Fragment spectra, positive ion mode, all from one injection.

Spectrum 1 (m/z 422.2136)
{[84.0445]=43 [C4H6NO+] [84.0809]=43 [C5H10N+] [86.0965]=100 [C5H12N+] [120.0810]=47 [C8H10N+] [126.0553]=65 [C6H8NO2+] [128.1073]=47 [C7H14NO+] [239.1392]=44 [C12H19N2O3+ (loss of C5H13NO6)] [242.1501]=56 [C11H20N3O3+ (loss of C6H12O6)] [243.1343]=46 [C11H19N2O4+ (loss of C6H13NO5)] [284.1605]=42 [C13H22N3O4+ (loss of C4H10O5)]}
Result: The ion is C17H32N3O9+. This ion alone may not settle the call. Elutes at 60 s.

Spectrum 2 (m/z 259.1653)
{[69.0702]=15 [C5H9+ (loss of C7H14N2O4)] [86.0966]=100 [C5H12N+ (loss of C7H11NO4)] [141.1027]=18 [C7H13N2O+ (loss of C5H10O3)] [142.1230]=71 [C8H16NO+ (loss of C4H7NO3)] [166.0865]=26 [C9H12NO2+ (loss of C3H11NO2)] [168.1023]=16 [C9H14NO2+ (loss of C3H9NO2)] [185.1290]=50 [C9H17N2O2+ (loss of C3H6O2)] [226.1075]=22 [241.1548]=65 [C12H21N2O3+ (loss of H2O)] [243.1340]=16 [C11H19N2O4+ (loss of CH4)]}
Result: Likely formula C12H22N2O4 ([M+H]+, ion C12H23N2O4+). Likely class: Carboxylic acids and derivatives. Elutes at 106 s.
Candidates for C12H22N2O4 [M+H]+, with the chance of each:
- CCC(=O)NCCCCCNC(=O)CCC(=O)O (in silico), p=18%
- other, p=82%

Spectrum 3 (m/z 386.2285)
{[70.0655]=15 [C4H8N+] [86.0965]=5 [C5H12N+] [95.0605]=8 [C5H7N2+] [110.0715]=43 [C5H8N3+] [112.0872]=5 [C5H10N3+] [156.0769]=16 [C6H10N3O2+] [229.1545]=6 [C11H21N2O3+ (loss of C7H11NO3)] [340.2234]=23 [C17H30N3O4+ (loss of CH2O2)] [341.2267]=5 [386.2289]=100 [C18H32N3O6+ precursor]}
Result: Ion formula probably C18H32N3O6+. Likely class: Carboxylic acids and derivatives. Elutes at 106 s.

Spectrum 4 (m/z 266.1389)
{[55.0548]=16 [C4H7+] [74.0603]=19 [C3H8NO+ (loss of C11H12O3)] [101.0599]=46 [C5H9O2+ (loss of C9H11NO2)] [113.9640]=9 [120.0811]=100 [C8H10N+ (loss of C6H10O4)] [121.0844]=8 [166.0865]=46 [C9H12NO2+ (loss of C5H8O2)] [202.1232]=39 [C13H16NO+ (loss of CH2O2 + H2O)] [220.1335]=18 [C13H18NO2+ (loss of CH2O2)] [266.1388]=61 [C14H20NO4+ precursor]}
Result: The ion is C14H20NO4+. Likely class: Carboxylic acids and derivatives. Elutes at 66 s.

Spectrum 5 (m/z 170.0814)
{[86.0966]=11 [C5H12N+ (loss of C3O3)] [96.0809]=11 [C6H10N+ (loss of C2H2O3)] [100.1122]=38 [110.0603]=66 [C6H8NO+ (loss of C2H4O2)] [124.0760]=78 [C7H10NO+ (loss of CH2O2)] [125.0714]=17 [142.1468]=18 [148.9773]=13 [152.0709]=50 [C8H10NO2+ (loss of H2O)] [170.0814]=100 [C8H12NO3+ precursor]}
Result: The ion is C8H12NO3+. Possibly formed in the source. Elutes at 49 s.

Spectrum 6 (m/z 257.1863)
{[70.0655]=4 [C4H8N+ (loss of C9H17NO3)] [72.0811]=4 [C4H10N+ (loss of C9H15NO3)] [84.0808]=5 [C5H10N+ (loss of C8H15NO3)] [86.0966]=13 [C5H12N+ (loss of C8H13NO3)] [98.0602]=4 [C5H8NO+ (loss of C8H17NO2)] [129.1026]=4 [C6H13N2O+ (loss of C7H12O2)] [152.0572]=4 [211.1809]=19 [C12H23N2O+ (loss of CH2O2)] [212.1847]=4 [257.1861]=100 [C13H25N2O3+ precursor]}
Result: Likely formula C13H24N2O3 ([M+H]+, ion C13H25N2O3+). Elutes at 80 s.

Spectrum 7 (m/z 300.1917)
{[70.0655]=22 [C4H8N+] [84.0445]=10 [C4H6NO+] [84.0809]=7 [C5H10N+] [86.0965]=64 [C5H12N+] [116.0708]=100 [C5H10NO2+ (loss of C9H16N2O2)] [117.0741]=6 [129.0661]=10 [C5H9N2O2+ (loss of C9H17NO2)] [157.1337]=39 [C8H17N2O+ (loss of C6H9NO3)] [185.1289]=10 [C9H17N2O2+ (loss of C5H9NO2)] [197.1290]=36 [C10H17N2O2+ (loss of C4H9NO2)]}
Result: Likely formula C14H25N3O4 ([M+H]+, ion C14H26N3O4+). Likely class: Carboxylic acids and derivatives. Elutes at 99 s.
Candidates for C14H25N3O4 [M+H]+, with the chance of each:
- Ala-Ile-Pro, CCC(C)C(NC(=O)C(C)N)C(=O)N1CCCC1C(=O)O, p=11%
- Ala-Leu-Pro, CC(C)CC(NC(=O)C(C)N)C(=O)N1CCCC1C(=O)O, p=9%
- other, p=80%

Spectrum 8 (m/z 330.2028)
{[70.0655]=100 [C4H8N+] [72.0811]=17 [C4H10N+] [86.0965]=76 [C5H12N+] [116.0708]=16 [C5H10NO2+] [132.1023]=25 [C6H14NO2+ (loss of C9H14N2O3)] [155.0816]=12 [C7H11N2O2+ (loss of C8H17NO3)] [183.1496]=17 [C10H19N2O+ (loss of C5H9NO4)] [211.1445]=15 [C11H19N2O2+ (loss of C4H9NO3)] [217.1184]=98 [C9H17N2O4+ (loss of C6H11NO)] [330.2025]=16 [C15H28N3O5+ precursor]}
Result: Likely formula C15H27N3O5 ([M+H]+, ion C15H28N3O5+). Elutes at 54 s.
Candidates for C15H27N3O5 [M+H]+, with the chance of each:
- Ile-Pro-Thr, CCC(C)C(N)C(=O)N1CCCC1C(=O)NC(C(=O)O)C(C)O, p=10%
- Leu-Pro-Thr, CC(C)CC(N)C(=O)N1CCCC1C(=O)NC(C(=O)O)C(C)O, p=6%
- other, p=84%

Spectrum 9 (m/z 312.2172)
{[70.0655]=10 [C4H8N+] [83.0493]=10 [C5H7O+] [131.0860]=8 [C10H11+ (loss of C7H19NO4)] [145.1015]=8 [C11H13+ (loss of C6H17NO4)] [147.0808]=7 [C10H11O+ (loss of C7H19NO3)] [149.0963]=16 [C10H13O+ (loss of C7H17NO3)] [191.1071]=28 [253.1436]=56 [C14H21O4+ (loss of C3H9N)] [254.1469]=9 [312.2172]=100 [C17H30NO4+ precursor]}
Result: Likely formula C17H30NO4 ([M]+, ion C17H30NO4+). Elutes at 108 s.
Candidates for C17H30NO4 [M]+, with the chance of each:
- C[N+](C)(C)CCOC(=O)CC1CCC(=O)C1CC=CCCO (in silico), p=11%
- other, p=89%

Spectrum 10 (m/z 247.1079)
{[70.0655]=22 [C4H8N+ (loss of C9H7NO3)] [72.0811]=21 [C4H10N+ (loss of C9H5NO3)] [86.0966]=49 [102.0551]=23 [C4H8NO2+ (loss of C9H7NO)] [116.0708]=22 [C5H10NO2+ (loss of C8H5NO)] [120.0811]=33 [C8H10N+ (loss of C5H5NO3)] [158.0603]=46 [C10H8NO+ (loss of C3H7NO2)] [188.0711]=25 [C11H10NO2+ (loss of C2H5NO)] [201.1028]=100 [C12H13N2O+ (loss of CH2O2)] [247.1079]=100 [C13H15N2O3+ precursor]}
Result: The ion is C13H15N2O3+. Elutes at 61 s.

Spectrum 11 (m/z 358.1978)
{[70.0655]=100 [C4H8N+] [72.0811]=13 [C4H10N+] [84.0810]=15 [C5H10N+] [86.0966]=78 [C5H12N+] [129.1026]=25 [C6H13N2O+] [132.1023]=59 [C6H14NO2+] [181.0974]=48 [C9H13N2O2+ (loss of C7H15NO4)] [187.1082]=27 [C8H15N2O3+ (loss of C8H13NO3)] [209.0925]=37 [C10H13N2O3+ (loss of C6H15NO3)] [229.1551]=12 [C11H21N2O3+ (loss of C5H7NO3)]}
Result: Likely formula C16H27N3O6 ([M+H]+, ion C16H28N3O6+). Elutes at 73 s.
Candidates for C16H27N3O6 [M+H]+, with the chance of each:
- Glu-Pro-Ile, CCC(C)C(NC(=O)C1CCCN1C(=O)C(N)CCC(=O)O)C(=O)O, p=15%
- Glu-Pro-Leu, CC(C)CC(NC(=O)C1CCCN1C(=O)C(N)CCC(=O)O)C(=O)O, p=8%
- Glu-Ile-Pro, CCC(C)C(NC(=O)C(N)CCC(=O)O)C(=O)N1CCCC1C(=O)O, p=6%
- other, p=71%

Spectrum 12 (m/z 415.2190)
{[70.0655]=100 [C4H8N+] [72.0811]=26 [C4H10N+] [84.0809]=10 [C5H10N+] [86.0965]=40 [C5H12N+] [116.0708]=8 [C5H10NO2+] [155.0704]=13 [C8H11O3+] [159.0762]=11 [C6H11N2O3+] [187.0716]=9 [C7H11N2O4+] [229.1548]=98 [C11H21N2O3+ (loss of C7H10N2O4)] [230.1581]=14}
Result: Likely formula C18H30N4O7 ([M+H]+, ion C18H31N4O7+). Elutes at 112 s.

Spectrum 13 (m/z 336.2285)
{[72.0811]=92 [C4H10N+] [86.0966]=15 [C5H12N+] [99.0918]=16 [C5H11N2+] [100.0758]=100 [C5H10NO+] [120.0810]=34 [C8H10N+] [143.0706]=15 [C7H11O3+ (loss of C11H19N3)] [145.0977]=17 [C6H13N2O2+ (loss of C12H17NO)] [220.1336]=14 [C13H18NO2+ (loss of C5H12N2O)] [319.2021]=18 [C18H27N2O3+ (loss of NH3)] [336.2285]=93 [C18H30N3O3+ precursor]}
Result: Likely formula C18H29N3O3 ([M+H]+, ion C18H30N3O3+). Elutes at 100 s.
Candidates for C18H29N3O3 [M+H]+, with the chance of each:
- CC(=O)NCCCNCCCCNC(=O)CCc1ccc(O)cc1 (in silico), p=13%
- other, p=87%

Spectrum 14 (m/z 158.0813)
{[55.9349]=12 [86.0965]=21 [C5H12N+ (loss of C2O3)] [106.9921]=16 [112.0759]=100 [C6H10NO+ (loss of CH2O2)] [113.9639]=28 [125.0028]=20 [128.9511]=18 [135.9458]=10 [142.1230]=15 [158.0813]=10 [C7H12NO3+ precursor]}
Result: Likely formula C7H11NO3 ([M+H]+, ion C7H12NO3+). Elutes at 47 s.

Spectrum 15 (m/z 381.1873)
{[86.0965]=69 [C5H12N+] [102.0551]=54 [C4H8NO2+] [120.0811]=34 [C8H10N+] [132.1023]=71 [C6H14NO2+] [173.1288]=67 [C8H17N2O2+] [197.1290]=63 [C10H17N2O2+ (loss of C5H12O7)] [219.1340]=100 [C9H19N2O4+ (loss of C6H10O5)] [243.1340]=65 [C11H19N2O4+ (loss of C4H10O5)] [261.1446]=61 [C11H21N2O5+ (loss of C4H8O4)] [297.1447]=28 [C14H21N2O5+ (loss of CH8O4)]}
Result: Likely formula C15H28N2O9 ([M+H]+, ion C15H29N2O9+). Likely class: Carboxylic acids and derivatives. Elutes at 56 s.

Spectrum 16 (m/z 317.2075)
{[70.0655]=22 [C4H8N+] [72.0811]=45 [C4H10N+] [86.0966]=44 [C5H12N+] [101.0599]=11 [C5H9O2+] [154.1229]=30 [C9H16NO+ (loss of C6H13NO4)] [172.1334]=100 [C9H18NO2+ (loss of C6H11NO3)] [173.1289]=12 [C8H17N2O2+ (loss of C7H12O3)] [182.1180]=12 [C10H16NO2+ (loss of C5H13NO3)] [199.1810]=13 [C11H23N2O+ (loss of C4H6O4)] [317.2073]=38 [C15H29N2O5+ precursor]}
Result: Likely formula C15H28N2O5 ([M+H]+, ion C15H29N2O5+). Likely class: Carboxylic acids and derivatives. Elutes at 78 s.
Candidates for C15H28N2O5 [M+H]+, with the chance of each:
- CCC(O)CC(=O)NC(C(=O)NC(C(=O)O)C(C)C)C(C)C (in silico), p=12%
- other, p=88%

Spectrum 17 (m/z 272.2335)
{[70.0655]=17 [C4H8N+] [72.0811]=31 [C4H10N+] [84.0810]=14 [C5H10N+ (loss of C9H20N2O2)] [86.0966]=36 [C5H12N+ (loss of C9H18N2O2)] [114.0916]=97 [C6H12NO+ (loss of C8H18N2O)] [126.0223]=17 [128.1073]=56 [C7H14NO+ (loss of C7H16N2O)] [129.1026]=59 [C6H13N2O+ (loss of C8H17NO)] [156.0658]=15 [272.2335]=100 [C14H30N3O2+ precursor]}
Result: Ion formula probably C14H30N3O2+. Elutes at 50 s.

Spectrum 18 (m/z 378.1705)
{[70.0655]=24 [C4H8N+] [72.0811]=100 [C4H10N+] [86.0965]=19 [C5H12N+] [120.0811]=48 [C8H10N+] [144.0811]=27 [C10H10N+] [167.0818]=28 [C8H11N2O2+] [201.1240]=43 [C9H17N2O3+ (loss of C6H11NO3S)] [219.1495]=27 [C13H19N2O+ (loss of C2H9NO5S)] [229.1184]=28 [C10H17N2O4+ (loss of C5H11NO2S)] [261.0904]=18 [C10H17N2O4S+ (loss of C5H11NO2)]}
Result: Likely formula C15H27N3O6S ([M+H]+, ion C15H28N3O6S+). Likely class: Polypeptides. Elutes at 77 s.
Candidates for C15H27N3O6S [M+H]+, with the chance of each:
- Val-Glu-Met, CSCCC(NC(=O)C(CCC(=O)O)NC(=O)C(N)C(C)C)C(=O)O, p=50%
- other, p=50%

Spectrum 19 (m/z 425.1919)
{[70.0655]=63 [C4H8N+] [81.0337]=18 [C5H5O+] [84.0810]=27 [C5H10N+] [86.0966]=19 [C5H12N+] [120.0810]=20 [C8H10N+] [196.0976]=24 [C10H14NO3+] [214.1077]=29 [C10H16NO4+] [263.1395]=22 [C14H19N2O3+ (loss of C6H10O5)] [389.1710]=100 [C20H25N2O6+ (loss of 2 H2O)] [390.1741]=22}
Result: Likely formula C20H28N2O8 ([M+H]+, ion C20H29N2O8+). Likely class: Carboxylic acids and derivatives. Elutes at 72 s.
Candidates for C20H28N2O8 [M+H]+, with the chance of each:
- O=C(O)C(Cc1ccccc1)NC(=O)C1CCCN1CC(=O)C(O)C(O)C(O)CO (in silico), p=10%
- O=C(O)C(Cc1ccccc1)NC(=O)C1CCCN1CC1(O)OC(CO)C(O)C1O (in silico), p=9%
- other, p=81%

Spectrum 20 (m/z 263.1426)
{[56.0500]=46 [C3H6N+] [61.0111]=12 [C2H5S+] [74.0604]=5 [C3H8NO+ (loss of C8H15NO2S)] [86.0966]=8 [C5H12N+ (loss of C6H11NO3S)] [104.0530]=100 [C4H10NS+ (loss of C7H13NO3)] [120.0811]=5 [C8H10N+ (loss of C3H13NO3S)] [132.1023]=6 [C6H14NO2+ (loss of C5H9NOS)] [188.0711]=7 [215.1392]=8 [C10H19N2O3+ (loss of CH4S)] [263.1423]=8 [C11H23N2O3S+ precursor]}
Result: The ion is C11H23N2O3S+. Likely class: Carboxylic acids and derivatives. Elutes at 107 s.

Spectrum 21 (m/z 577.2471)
{[60.0449]=31 [C2H6NO+] [70.0655]=37 [C4H8N+] [86.0966]=72 [C5H12N+] [127.0506]=19 [C5H7N2O2+] [132.1024]=40 [C6H14NO2+] [145.0613]=50 [C5H9N2O3+] [159.0767]=100 [C6H11N2O3+] [187.0719]=74 [C7H11N2O4+] [247.1290]=19 [C10H19N2O5+] [260.0881]=56 [C9H14N3O6+]}
Result: Likely formula C22H36N6O12 ([M+H]+, ion C22H37N6O12+). Likely class: Carboxylic acids and derivatives. Elutes at 76 s.

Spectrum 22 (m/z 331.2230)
{[70.0655]=53 [C4H8N+] [72.0811]=15 [C4H10N+] [84.0810]=100 [C5H10N+] [86.0966]=30 [C5H12N+] [130.0867]=98 [C6H12NO2+] [160.0758]=11 [C10H10NO+ (loss of C6H21NO4)] [171.1131]=13 [C8H15N2O2+ (loss of C8H16O3)] [229.1549]=27 [C11H21N2O3+ (loss of C5H10O2)] [268.1908]=21 [C15H26NO3+ (loss of CH5NO2)] [331.2230]=70 [C16H31N2O5+ precursor]}
Result: Likely formula C16H30N2O5 ([M+H]+, ion C16H31N2O5+). Likely class: Carboxylic acids and derivatives. Elutes at 82 s.

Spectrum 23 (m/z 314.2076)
{[70.0655]=10 [C4H8N+] [95.0604]=10 [C5H7N2+] [110.0715]=52 [C5H8N3+] [112.0871]=7 [C5H10N3+] [156.0769]=21 [C6H10N3O2+ (loss of C9H18O2)] [157.0973]=6 [229.1548]=5 [268.2021]=31 [C14H26N3O2+ (loss of CH2O2)] [269.2055]=5 [314.2076]=100 [C15H28N3O4+ precursor]}
Result: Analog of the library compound (CCCCCCCCC(=O)NC(Cc1c[nH]cn1)C(=O)O); mass difference +18.0106, +H2O. That gives C15H28N3O4+. Suggests water added: a hydrated form, or a less dehydrated ion of the same compound. Treat the relationship as a lead only. Elutes at 59 s.

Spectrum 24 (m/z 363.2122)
{[72.0811]=18 [C4H10N+] [84.0809]=19 [C5H10N+] [86.0966]=57 [C5H12N+] [128.1074]=23 [C7H14NO+] [136.0762]=19 [C8H10NO+] [145.1339]=25 [C7H17N2O+] [164.1073]=42 [C10H14NO+ (loss of C6H17NO6)] [200.1287]=42 [C10H18NO3+ (loss of C6H13NO4)] [309.1811]=100 [C16H25N2O4+ (loss of 3 H2O)] [310.1846]=20}
Result: Likely formula C16H30N2O7 ([M+H]+, ion C16H31N2O7+). Elutes at 49 s.

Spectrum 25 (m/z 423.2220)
{[70.0655]=24 [C4H8N+] [84.0810]=24 [C5H10N+] [86.0966]=30 [C5H12N+] [129.1026]=20 [C6H13N2O+] [136.0761]=34 [C8H10NO+] [308.1584]=31 [C13H23N3NaO4+ (loss of C5H9NO2)] [352.1847]=24 [C15H27N3NaO5+ (loss of C3H5NO)] [379.1954]=31 [C16H28N4NaO5+ (loss of C2H4O)] [389.1705]=22 [423.2218]=100 [C18H32N4NaO6+ precursor]}
Result: Likely formula C18H32N4O6 ([M+Na]+, ion C18H32N4NaO6+). Elutes at 76 s.

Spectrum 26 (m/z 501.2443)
{[70.0655]=67 [C4H8N+] [84.0810]=16 [C5H10N+] [86.0966]=16 [C5H12N+] [110.0715]=100 [C5H8N3+] [166.0978]=42 [C8H12N3O+] [181.0978]=13 [C9H13N2O2+] [195.0883]=27 [C8H11N4O2+] [239.1140]=84 [C10H15N4O3+] [263.1395]=29 [C14H19N2O3+] [483.2347]=14 [C24H31N6O5+ (loss of H2O)]}
Result: Likely formula C24H32N6O6 ([M+H]+, ion C24H33N6O6+). Likely class: Polypeptides. Elutes at 109 s.
Candidates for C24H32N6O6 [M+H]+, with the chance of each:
- CC(O)C(NC(=O)C(N)Cc1cnc[nH]1)C(=O)N1CCCC1C(=O)NC(Cc1ccccc1)C(=O)O (in silico), p=21%
- other, p=79%

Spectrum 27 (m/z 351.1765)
{[86.0966]=82 [C5H12N+] [132.1023]=92 [C6H14NO2+] [143.1183]=76 [C7H15N2O+] [185.1290]=51 [C9H17N2O2+ (loss of C5H10O6)] [189.1239]=58 [C8H17N2O3+ (loss of C6H10O5)] [221.1286]=21 [C12H17N2O2+ (loss of C2H10O6)] [231.1342]=100 [C10H19N2O4+ (loss of C4H8O4)] [258.1338]=93 [C12H20NO5+ (loss of C2H7NO3)] [267.1341]=38 [C13H19N2O4+ (loss of CH8O4)] [334.1864]=34}
Result: Likely formula C14H26N2O8 ([M+H]+, ion C14H27N2O8+). Likely class: Carboxylic acids and derivatives. Elutes at 44 s.

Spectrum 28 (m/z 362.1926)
{[74.0603]=33 [C3H8NO+] [86.0965]=26 [C5H12N+] [132.1022]=17 [C6H14NO2+] [140.0710]=43 [C7H10NO2+] [168.0658]=21 [C8H10NO3+ (loss of C7H18N2O4)] [185.0925]=18 [C8H13N2O3+ (loss of C7H15NO4)] [187.1082]=18 [C8H15N2O3+ (loss of C7H13NO4)] [203.1032]=100 [C8H15N2O4+ (loss of C7H13NO3)] [231.0977]=70 [C9H15N2O5+ (loss of C6H13NO2)] [309.1811]=46}
Result: Likely formula C15H27N3O7 ([M+H]+, ion C15H28N3O7+). Elutes at 68 s.
Candidates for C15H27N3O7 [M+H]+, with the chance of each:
- Thr-Glu-Leu, CC(C)CC(NC(=O)C(CCC(=O)O)NC(=O)C(N)C(C)O)C(=O)O, p=6%
- Thr-Glu-Ile, CCC(C)C(NC(=O)C(CCC(=O)O)NC(=O)C(N)C(C)O)C(=O)O, p=5%
- other, p=89%

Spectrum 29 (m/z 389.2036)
{[84.0446]=38 [C4H6NO+] [84.0810]=28 [C5H10N+] [86.0966]=100 [C5H12N+] [129.0662]=18 [C5H9N2O2+] [129.1026]=25 [C6H13N2O+] [132.1023]=33 [C6H14NO2+] [147.0768]=21 [C5H11N2O3+] [149.0236]=58 [C8H5O3+] [212.1033]=21 [C9H14N3O3+ (loss of C7H15NO4)] [240.0979]=24 [C10H14N3O4+ (loss of C6H15NO3)]}
Result: Likely formula C16H28N4O7 ([M+H]+, ion C16H29N4O7+). Elutes at 49 s.
Candidates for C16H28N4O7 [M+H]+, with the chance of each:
- Glu-Gln-Leu, CC(C)CC(NC(=O)C(CCC(N)=O)NC(=O)C(N)CCC(=O)O)C(=O)O, p=18%
- Gln-Glu-Leu, CC(C)CC(NC(=O)C(CCC(=O)O)NC(=O)C(N)CCC(N)=O)C(=O)O, p=6%
- Glu-Gln-Ile, CCC(C)C(NC(=O)C(CCC(N)=O)NC(=O)C(N)CCC(=O)O)C(=O)O, p=4%
- other, p=72%

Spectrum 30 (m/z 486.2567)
{[70.0655]=57 [C4H8N+] [86.0966]=15 [C5H12N+] [90.0551]=9 [C3H8NO2+] [143.1183]=40 [C7H15N2O+] [171.1130]=13 [C8H15N2O2+] [181.0975]=7 [C9H13N2O2+] [187.1082]=100 [C8H15N2O3+] [188.1115]=10 [209.0923]=12 [C10H13N2O3+] [245.1133]=14 [C10H17N2O5+]}
Result: Likely formula C21H35N5O8 ([M+H]+, ion C21H36N5O8+). Elutes at 87 s.

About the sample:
Species: Homo sapiens
Acquired on: Q Exactive
Preparation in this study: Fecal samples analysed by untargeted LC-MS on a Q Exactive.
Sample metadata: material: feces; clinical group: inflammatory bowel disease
Project: IBD Stool Samples Metabolomics
Keywords: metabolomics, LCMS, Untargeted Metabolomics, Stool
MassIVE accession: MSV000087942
